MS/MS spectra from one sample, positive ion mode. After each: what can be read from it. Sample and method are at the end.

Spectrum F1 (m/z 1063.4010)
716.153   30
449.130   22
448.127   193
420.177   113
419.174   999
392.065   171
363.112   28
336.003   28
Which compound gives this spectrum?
Unassigned. tR 336 s.

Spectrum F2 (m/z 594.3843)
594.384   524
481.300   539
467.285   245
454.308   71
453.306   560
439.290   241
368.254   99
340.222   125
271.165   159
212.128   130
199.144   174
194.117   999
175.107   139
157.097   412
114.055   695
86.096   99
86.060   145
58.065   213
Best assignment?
Likely formula C30H51N5O7 ([M+H]+, ion C30H52N5O7+). Class: Peptidomimetics. tR 331 s.
Structure candidates for C30H51N5O7 [M+H]+, most likely first: Destruxin B, CCC(C)C1N=C(O)C2CCCN2C(=O)C(CC(C)C)OC(=O)CCN=C(O)C(C)N(C)C(=O)C(C(C)C)N(C)C1=O, p=10%; Bursaphelocide-B, CCC(C)C1N=C(O)C2CCCN2C(=O)C(C(C)CC)OC(=O)CCN=C(O)C(C)N(C)C(=O)C(C(C)C)N(C)C1=O, p=5%; none of these, p=85%
Fragment ions: 58.065: C3H8N+; 86.060: C4H8NO+; 86.096: C5H12N+; 114.055: C5H8NO2+; 157.097: C7H13N2O2+; 175.107: C7H15N2O3+; 194.117: C11H16NO2+; 199.144: C10H19N2O2+; 212.128: C11H18NO3+; 271.165: C13H23N2O4+; 340.222: C17H30N3O4+; 368.254: C19H34N3O4+; 439.290: C22H39N4O5+; 453.306: C23H41N4O5+; 467.285: C23H39N4O6+; 481.300: C24H41N4O6+; 594.384: C30H52N5O7+ (precursor)

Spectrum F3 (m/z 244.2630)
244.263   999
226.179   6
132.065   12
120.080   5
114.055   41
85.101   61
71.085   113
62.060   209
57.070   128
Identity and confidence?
Composition C15H34NO+; not identified further. tR 322 s.
Fragment ions: 57.070: C4H9+; 62.060: C2H8NO+; 71.085: C5H11+; 85.101: C6H13+; 244.263: C15H34NO+ (precursor)

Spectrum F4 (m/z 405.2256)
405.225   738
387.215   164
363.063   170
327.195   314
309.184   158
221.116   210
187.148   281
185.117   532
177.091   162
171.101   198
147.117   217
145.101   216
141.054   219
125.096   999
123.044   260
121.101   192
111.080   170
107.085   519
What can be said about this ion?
Best ion formula, uncertain: C23H33O6+. tR 339 s.
Fragment ions: 107.085: C8H11+; 111.080: C7H11O+; 121.101: C9H13+; 123.044: C7H7O2+; 125.096: C8H13O+; 141.054: C7H9O3+; 145.101: C11H13+; 147.117: C11H15+; 171.101: C9H15O3+; 177.091: C11H13O2+; 185.117: C10H17O3+; 187.148: C14H19+; 221.116: C13H17O3+; 309.184: C21H25O2+; 327.195: C21H27O3+; 387.215: C23H31O5+; 405.225: C23H33O6+ (precursor)

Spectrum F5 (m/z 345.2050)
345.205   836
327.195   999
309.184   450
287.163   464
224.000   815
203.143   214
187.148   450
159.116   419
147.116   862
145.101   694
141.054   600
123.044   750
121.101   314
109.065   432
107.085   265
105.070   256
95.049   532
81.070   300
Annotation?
Composition C21H29O4+; not identified further. tR 340 s.
Fragment ions: 81.070: C6H9+; 95.049: C6H7O+; 105.070: C8H9+; 107.085: C8H11+; 109.065: C7H9O+; 121.101: C9H13+; 123.044: C7H7O2+; 141.054: C7H9O3+; 145.101: C11H13+; 147.116: C11H15+; 159.116: C12H15+; 187.148: C14H19+; 203.143: C14H19O+; 287.163: C18H23O3+; 309.184: C21H25O2+; 327.195: C21H27O3+; 345.205: C21H29O4+ (precursor)

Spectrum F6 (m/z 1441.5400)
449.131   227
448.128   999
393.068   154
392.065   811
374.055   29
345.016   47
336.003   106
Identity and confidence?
No confident match or formula. tR 328 s.

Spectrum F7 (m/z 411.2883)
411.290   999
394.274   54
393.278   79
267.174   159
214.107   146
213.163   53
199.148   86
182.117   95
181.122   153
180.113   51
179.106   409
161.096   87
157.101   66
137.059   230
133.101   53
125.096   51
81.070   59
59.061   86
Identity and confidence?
Composition C27H39O3+; not identified further. tR 321 s.
Fragment ions: 81.070: C6H9+; 125.096: C8H13O+; 133.101: C10H13+; 137.059: C8H9O2+; 157.101: C12H13+; 161.096: C11H13O+; 179.106: C11H15O2+; 181.122: C11H17O2+; 199.148: C15H19+; 213.163: C16H21+; 267.174: C19H23O+; 393.278: C27H37O2+; 411.290: C27H39O3+ (precursor)

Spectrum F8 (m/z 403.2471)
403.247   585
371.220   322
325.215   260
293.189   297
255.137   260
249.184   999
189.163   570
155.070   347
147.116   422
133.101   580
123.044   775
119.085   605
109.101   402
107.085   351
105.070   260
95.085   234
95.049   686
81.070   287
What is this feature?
Composition C24H35O5+; not identified further. Class: Prenol lipids. tR 327 s.
Fragment ions: 81.070: C6H9+; 95.049: C6H7O+; 95.085: C7H11+; 105.070: C8H9+; 107.085: C8H11+; 109.101: C8H13+; 119.085: C9H11+; 123.044: C7H7O2+; 133.101: C10H13+; 147.116: C11H15+; 155.070: C8H11O3+; 189.163: C14H21+; 249.184: C16H25O2+; 255.137: C17H19O2+; 293.189: C21H25O+; 325.215: C22H29O2+; 371.220: C23H31O4+; 403.247: C24H35O5+ (precursor)

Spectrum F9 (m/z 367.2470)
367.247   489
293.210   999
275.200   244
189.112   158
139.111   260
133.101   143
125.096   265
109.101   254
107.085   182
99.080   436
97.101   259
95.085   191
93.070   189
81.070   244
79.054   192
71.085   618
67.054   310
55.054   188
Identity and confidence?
Composition C21H35O5+; not identified further. tR 337 s.
Fragment ions: 55.054: C4H7+; 67.054: C5H7+; 71.085: C5H11+; 79.054: C6H7+; 81.070: C6H9+; 93.070: C7H9+; 95.085: C7H11+; 97.101: C7H13+; 99.080: C6H11O+; 107.085: C8H11+; 109.101: C8H13+; 125.096: C8H13O+; 133.101: C10H13+; 139.111: C9H15O+; 189.112: C9H17O4+; 275.200: C18H27O2+; 293.210: C18H29O3+; 367.247: C21H35O5+ (precursor)

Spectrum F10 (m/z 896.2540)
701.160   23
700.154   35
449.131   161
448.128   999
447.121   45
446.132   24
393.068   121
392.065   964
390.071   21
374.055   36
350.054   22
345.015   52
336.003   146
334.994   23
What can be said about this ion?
No annotation. tR 326 s.

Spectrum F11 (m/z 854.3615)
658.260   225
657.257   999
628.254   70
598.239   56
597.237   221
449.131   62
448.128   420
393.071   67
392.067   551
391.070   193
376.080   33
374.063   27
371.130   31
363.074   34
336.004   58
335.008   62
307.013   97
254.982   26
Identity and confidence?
Not annotated. tR 345 s.

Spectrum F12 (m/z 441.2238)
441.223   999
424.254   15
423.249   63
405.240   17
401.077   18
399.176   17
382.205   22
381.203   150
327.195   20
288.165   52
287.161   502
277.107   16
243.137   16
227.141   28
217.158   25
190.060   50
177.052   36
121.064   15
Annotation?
Likely formula C24H34O6 ([M+Na]+, ion C24H34NaO6+). tR 340 s.
Fragment ions: 177.052: C8H10NaO3+; 217.158: C15H21O+; 227.141: C14H20NaO+; 287.161: C16H24NaO3+; 327.195: C21H27O3+; 381.203: C22H30NaO4+; 441.223: C24H34NaO6+ (precursor)

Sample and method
Instrument: Q Exactive
Method: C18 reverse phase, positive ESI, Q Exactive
Material: altertoxin II
Extract: ethyl acetate
Run type: standard
Title: Chemical and Genetic Fungal Diversity
Accession: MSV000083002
